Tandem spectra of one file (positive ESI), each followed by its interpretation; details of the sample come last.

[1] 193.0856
193.0850 49 precursor
177.1190 4
176.1234 3
176.0450 10
170.9608 4
169.9649 7
165.0845 10
162.0620 9
161.0590 100 C10H9O2+ (loss of CH4O)
161.0318 9
159.1215 6
149.0579 6 C9H9O2+ (loss of C2H4O)
147.0420 6 C9H7O2+ (loss of C2H6O)
143.0608 6
139.0321 13
135.0422 7 C8H7O2+ (loss of C3H6O)
134.0708 5
133.0643 61 C9H9O+ (loss of C2H4O2)
123.9600 7
118.0399 14
111.0787 11 C7H11O+ (loss of C4H2O2)
105.0667 6
Assignment: Composition C11H13O3+; not identified further. Likely class: Phenols. (p = 1.00). Retention time: 259 s.

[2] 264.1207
261.0885 1
248.8685 2
248.0961 9
247.0940 80 C14H15O4+ (loss of NH3)
247.0491 2
241.0758 2
236.0571 2
219.0439 1
201.0684 2
190.8495 1
190.1648 2
190.0555 12
189.0536 100 C11H9O3+ (loss of C3H9NO)
185.0391 3
179.1134 2
178.0608 1
176.9987 2
159.0426 3
144.0423 1
133.0972 3
133.0625 2
132.0510 3
131.0475 11 C9H7O+
121.0963 2
112.9886 2
111.0419 2
105.0431 2
104.9601 3
Assignment: Ion C14H18NO4+, likely [M+NH4]+ of C14H14O4; structure open. (p = 0.98). Retention time: 227 s.
Candidates for C14H14O4 [M+NH4]+, with the chance of each: 7-methoxy-8-(3-oxobutyl)chromen-2-one, COc1ccc2ccc(=O)oc2c1CCC(C)=O 0.46; other 0.54

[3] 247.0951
247.0937 60 precursor
232.0345 3
230.0840 15
229.0840 100 C14H13O3+ (loss of H2O)
223.0230 5
219.1381 3
214.0609 16
213.0546 28
213.0051 3
212.0765 4
211.0768 11
200.0382 5
196.0939 3
189.0261 3
186.0633 4
185.0565 4 C12H9O2+ (loss of C2H6O2)
184.9937 3
173.0558 3
170.0728 3
159.0818 9
159.0472 4
157.0668 3
131.0465 4
129.0740 4
115.0533 4
109.0266 3
99.0798 3
83.0087 3
Assignment: Composition C14H15O4+; not identified further. (p = 0.95). Retention time: 191 s.
Candidates for C14H14O4 [M+H]+, with the chance of each: Aegelinol, CC1(C)Oc2cc3oc(=O)ccc3cc2CC1O 0.07; Marmesin, CC(C)(O)C1Cc2cc3ccc(=O)oc3cc2O1 0.03; other 0.90

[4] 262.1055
247.0877 2
246.0821 10
245.0789 100 C14H13O4+ (loss of NH3)
230.0557 5
228.0742 1
227.0706 4
215.0326 1
212.0441 5
204.0735 4
203.0686 26 C12H11O3+ (loss of C2H5NO)
188.0449 1
187.0372 4 C11H7O3+ (loss of C3H9NO)
185.0547 2
184.0519 3
128.0615 1
Assignment: Composition C14H16NO4+; not identified further. (p = 1.00). Retention time: 232 s.

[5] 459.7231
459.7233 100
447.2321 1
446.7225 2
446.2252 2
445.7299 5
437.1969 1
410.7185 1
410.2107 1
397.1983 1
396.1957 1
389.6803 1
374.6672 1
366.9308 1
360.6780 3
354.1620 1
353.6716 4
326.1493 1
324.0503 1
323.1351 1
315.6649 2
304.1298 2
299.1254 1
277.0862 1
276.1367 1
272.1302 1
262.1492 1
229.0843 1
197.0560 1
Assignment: Unknown. Retention time: 234 s.

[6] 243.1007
243.1006 100 precursor
228.0663 1
225.0935 1
215.1066 1 C14H15O2+ (loss of CO)
215.0711 2
214.0630 2
213.0537 4 C13H9O3+ (loss of C2H6)
212.0795 2
212.0450 1
203.0706 5
202.0559 2
201.0542 9 C12H9O3+ (loss of C3H6)
190.0566 3
189.0538 23 C11H9O3+ (loss of C4H6)
187.0384 7 C11H7O3+ (loss of C4H8)
185.0577 1 C12H9O2+ (loss of C3H6O)
184.0582 1
176.0418 1
175.0370 7 C10H7O3+ (loss of C5H8)
173.0594 6 C11H9O2+ (loss of C4H6O)
171.0501 2
169.0646 1 C12H9O+ (loss of C3H6O2)
159.0435 8 C10H7O2+ (loss of C5H8O)
145.0642 2 C10H9O+ (loss of C5H6O2)
132.0531 1
131.0479 8 C9H7O+
129.0657 1
128.0619 2
Assignment: Composition C15H15O3+; not identified further. (p = 1.00). Retention time: 235 s.

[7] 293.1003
293.1006 100 precursor
288.0832 2
276.0987 2
275.0902 12 C15H15O5+ (loss of H2O)
257.0826 3
256.1301 2
245.0779 3
234.1292 2
234.0831 16
233.0780 79 C13H13O4+ (loss of C2H4O2)
233.0446 4
222.0445 2
221.0435 25 C11H9O5+ (loss of C4H8O)
219.0231 2
217.0846 3 C13H13O3+ (loss of C2H4O3)
217.0494 8 C12H9O4+ (loss of C3H8O2)
214.0702 2
206.0578 2
205.0497 13
202.0253 2
189.0544 9 C11H9O3+
187.0390 2
177.0527 2
165.0583 2
162.0302 2
137.0584 2
134.0599 2
131.0492 2
Assignment: Ion C15H17O6+, likely [M+H]+ of C15H16O6; structure open. (p = 0.96). Retention time: 200 s.
Candidates for C15H16O6 [M+H]+, with the chance of each: Grandmarin, COc1cc2c(c3oc(=O)ccc13)C(O)C(O)C(C)(C)O2 0.32; other 0.68

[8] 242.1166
242.1170 66 precursor
219.0911 4
212.0873 3
211.0715 4
201.0527 5
198.0656 4
197.0814 5
189.0557 14
189.0175 4
173.0621 5
159.0410 4
154.9821 3
143.0477 6 C10H7O+ (loss of C5H9NO)
140.9791 6
130.0934 4
123.0995 6
123.0115 2
122.0962 5 C8H12N+
121.0874 4
121.0267 100 C7H5O2+
120.9843 4
105.0667 10
Assignment: Composition C15H16NO2+; not identified further. (p = 1.00). Retention time: 223 s.

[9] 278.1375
266.0392 2
262.1171 2
261.1082 3
261.0737 2
261.0470 2
245.1154 2
244.1036 11
243.1014 100 C15H15O3+ (loss of H2O + NH3)
242.8940 2
213.0565 2
211.0737 2
199.1420 2
198.9457 2
198.1024 2
189.0548 14
187.0415 5
184.0595 2
181.0871 2
177.0593 3
175.0361 7 C10H7O3+
173.0580 8 C11H9O2+
161.0106 2
159.0443 3
153.0696 2
143.0408 2
131.0466 5 C9H7O+
128.0609 2
123.1117 2
Assignment: Ion C15H20NO4+, likely [M+NH4]+ of C15H16O4; structure open. Likely class: Coumarins and derivatives. (p = 0.95). Retention time: 236 s.

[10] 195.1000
195.1003 100 precursor
193.0557 3
177.1262 2
177.0807 2
171.0153 2
165.0300 5
164.0775 9
163.0742 44 C10H11O2+ (loss of CH4O)
163.0183 2
155.0658 5
154.8872 3
154.0609 100
153.0035 4
140.0426 5
139.0379 18 C7H7O3+ (loss of C4H8)
136.0905 2
135.0778 13 C9H11O+ (loss of C2H4O2)
132.0537 5
121.0592 3
120.0555 7
117.0726 3
113.0522 4
111.0398 3
107.0468 7 C7H7O+ (loss of C4H8O2)
107.0247 3
103.0537 8 C8H7+ (loss of C3H8O3)
91.0477 3
76.9780 3
Assignment: Composition C11H15O3+; not identified further. Possibly formed in the source. (p = 1.00). Retention time: 199 s.

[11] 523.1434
370.1232 2
369.1170 15 C17H21O9+
351.1086 4
275.0900 1
259.0970 1
225.0711 1
208.0674 13
207.0642 100 C11H11O4+
176.0414 2
175.0376 16 C10H7O3+
147.0418 6 C9H7O2+
119.0490 2
Assignment: Ion C24H27O13+, likely [M+H]+ of C24H26O13; structure open. (p = 0.99). Retention time: 183 s.

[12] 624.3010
622.0391 14
608.7339 18
608.2390 44
607.2731 44 C31H43O12+ (loss of NH3)
548.2582 21
547.2565 95
525.2468 46 C30H37O8+ (loss of CH9NO4)
525.1776 14
488.2343 31
487.2317 100
470.2261 22
469.2204 81 C20H37O12+
459.2365 29
452.2182 15
451.2103 40 C20H35O11+
441.2232 28 C26H33O6+
424.2200 16
423.2139 49
405.2044 20
381.2063 26 C17H33O9+
375.2007 13
363.1954 22 C17H31O8+
357.2036 14 C22H29O4+
355.1875 41 C22H27O4+
339.1902 14 C22H27O3+
337.1809 27 C15H29O8+
209.1290 15 C16H17+
171.1178 16
Assignment: Composition C31H46NO12+; not identified further. (p = 0.99). Retention time: 224 s.

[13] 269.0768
269.0774 100 precursor
267.0023 4
264.9054 2
260.9558 2
257.0305 3
251.1979 2
247.0210 3
242.1165 3
239.0226 5
238.0312 3
227.1079 3
221.1918 2
218.0903 4
215.0171 14
211.0272 2
198.0176 3
197.0098 8
189.0697 3
185.0559 3 C10H10NaO2+ (loss of C4H4O2)
141.0768 2
133.0961 3
124.9913 3
121.0263 2
106.0326 8
105.0317 49 C7H5O+
98.9740 6
95.0471 3
83.0503 3
Assignment: Ion C14H14NaO4+, likely [M+Na]+ of C14H14O4; structure open. Another ion of the same compound would help confirm this. (p = 0.92). Retention time: 228 s.

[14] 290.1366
290.1388 36 precursor
274.1362 2
273.1297 11
272.1268 100 C16H18NO3+ (loss of H2O)
254.1164 9 C16H16NO2+ (loss of 2 H2O)
254.0851 2
244.1288 8 C15H18NO2+ (loss of CH2O2)
240.1022 2
239.0916 7
233.0779 3
231.1212 2
230.1161 10 C14H16NO2+ (loss of C2H4O2)
227.0719 3
215.0182 2
214.0846 2
214.0630 2
210.0871 3
203.0895 5
202.0848 11 C12H12NO2+ (loss of C4H8O2)
200.0712 3
199.1091 2
197.0801 2
190.0875 2
188.0725 7
176.0709 2
173.0801 3
172.0762 9
144.0779 2
Assignment: Ion C16H20NO4+, likely [M+H]+ of C16H19NO4; structure open. Likely class: Quinolines and derivatives. (p = 0.96). Retention time: 215 s.
Candidates for C16H19NO4 [M+H]+, with the chance of each: COc1c(CC(=O)C(C)(C)O)c(=O)n(C)c2ccccc12 (in silico) 0.16; other 0.84

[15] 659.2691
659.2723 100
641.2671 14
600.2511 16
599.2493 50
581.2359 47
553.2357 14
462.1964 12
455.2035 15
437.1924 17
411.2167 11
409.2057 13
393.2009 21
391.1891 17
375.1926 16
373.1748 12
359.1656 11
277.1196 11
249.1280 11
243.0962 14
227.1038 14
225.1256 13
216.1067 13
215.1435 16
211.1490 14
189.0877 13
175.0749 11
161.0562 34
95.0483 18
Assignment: Unassigned. Retention time: 261 s.

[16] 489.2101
489.2091 100 precursor
471.1943 12 C26H31O8+ (loss of H2O)
453.1899 14 C26H29O7+ (loss of 2 H2O)
445.2236 6
444.2075 10
443.2016 22 C25H31O7+ (loss of CH2O2)
435.1797 8 C26H27O6+ (loss of 3 H2O)
428.2214 7
427.2073 14 C25H31O6+ (loss of CH2O3)
425.1948 12 C25H29O6+ (loss of CH2O2 + H2O)
411.1781 10 C24H27O6+ (loss of C2H6O3)
365.1695 6 C23H25O4+
337.1836 9
293.1150 7 C19H17O3+
237.1228 6
221.0963 7
217.1201 8 C14H17O2+
215.1098 7
201.0888 6 C13H13O2+
187.0763 7
171.0761 8
169.1009 8 C13H13+
161.0929 6
161.0572 39 C10H9O2+
152.0671 7
147.0790 7 C10H11O+
133.0613 8
95.0460 11
Assignment: Ion C26H33O9+, likely [M+H]+ of C26H32O9; structure open. (p = 0.92). Retention time: 258 s.
Candidates for C26H32O9 [M+H]+, with the chance of each: CC1(C)OC(CC(=O)O)C2(CO)C1CC(=O)C1(C)C2CCC2(C)C(c3ccoc3)OC(=O)C3OC321 0.06; isolimonoic acid, CC1(C)OCC2(C(O)CC(=O)O)C1CC(=O)C1(C)C2CCC2(C)C(c3ccoc3)OC(=O)C3OC321 0.06; CC1(C)OC(=O)CC(O)C2(C)C1CC(=O)C1(C)C2C(O)CC2(C)C(c3ccoc3)OC(=O)C3OC321 0.05; other 0.83

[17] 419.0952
402.0880 2
401.0840 7 C20H17O9+ (loss of H2O)
384.0795 2
383.0758 8 C20H15O8+ (loss of 2 H2O)
381.1596 1
374.0447 1
311.1656 1
298.0628 3
297.0579 9 C13H13O8+
279.0493 11 C13H11O7+
269.0670 2
252.0551 1
251.0538 17 C12H11O6+
129.0170 1
124.0455 2
123.0420 9 C7H7O2+
106.0352 4
105.0318 100 C7H5O+
95.0466 1
Assignment: Composition C20H19O10+; not identified further. (p = 0.99). Retention time: 208 s.

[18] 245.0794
245.0794 100 precursor
230.0521 1
227.0682 3 C14H11O3+ (loss of H2O)
217.0841 2 C13H13O3+ (loss of CO)
217.0464 2 C12H9O4+ (loss of C2H4)
214.0859 1
203.0715 3
203.0307 3 C11H7O4+ (loss of C3H6)
202.0629 1
199.0753 2 C13H11O2+ (loss of CH2O2)
192.0357 1
191.0332 11 C10H7O4+ (loss of C4H6)
189.0528 1 C11H9O3+ (loss of C3H4O)
188.0459 1
187.0365 1 C11H7O3+ (loss of C3H6O)
184.0505 1
181.0644 1 C13H9O+ (loss of CH2O2 + H2O)
175.0366 2 C10H7O3+ (loss of C4H6O)
174.0577 1
173.0618 1
171.0795 2 C12H11O+ (loss of C2H2O3)
161.0939 1 C11H13O+ (loss of C3O3)
160.0483 1
147.0401 1
143.0821 1
135.0437 1 C8H7O2+
128.0614 1
119.0493 1 C8H7O+
Assignment: Composition C14H13O4+; not identified further. Possibly formed in the source. (p = 1.00). Retention time: 228 s.

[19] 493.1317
491.2089 5
491.1563 10
475.0814 5
444.1945 6
431.1317 4 C22H23O9+ (loss of CH2O3)
374.0920 5
321.1015 5
269.0815 6
249.0636 5
246.0847 18
245.0789 100 C14H13O4+
243.1225 4 C12H19O5+
242.1155 32
242.0824 6
227.0681 16 C14H11O3+
225.1397 5
225.1133 11
224.1034 27
199.1105 7 C14H15O+
189.0887 4 C12H13O2+
181.0852 5 C10H13O3+
177.0502 22
176.0750 6
175.0374 22 C10H7O3+
165.0706 6
145.0485 6 C6H9O4+
115.0398 4
105.0316 20 C7H5O+
Assignment: Composition C23H25O12+; not identified further. (p = 0.98). Retention time: 188 s.

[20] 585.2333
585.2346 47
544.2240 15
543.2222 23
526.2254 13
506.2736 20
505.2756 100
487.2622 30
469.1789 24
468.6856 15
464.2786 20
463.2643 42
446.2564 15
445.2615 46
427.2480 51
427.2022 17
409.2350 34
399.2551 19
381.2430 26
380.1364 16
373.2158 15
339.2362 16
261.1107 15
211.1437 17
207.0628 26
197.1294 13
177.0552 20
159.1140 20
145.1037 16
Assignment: Unassigned. Retention time: 192 s.

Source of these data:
Species: Citrus sinensis
Mass spectrometer: maXis 4G
Preparation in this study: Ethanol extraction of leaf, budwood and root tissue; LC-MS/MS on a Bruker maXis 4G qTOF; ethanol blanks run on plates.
Health: Survivor
Disease rating: 2.5
Material: Roots
Setting: orchard grove
Strain: Parson Brown scion
Extract: ethanol
Genotype: rootstock Sour Orange
Study: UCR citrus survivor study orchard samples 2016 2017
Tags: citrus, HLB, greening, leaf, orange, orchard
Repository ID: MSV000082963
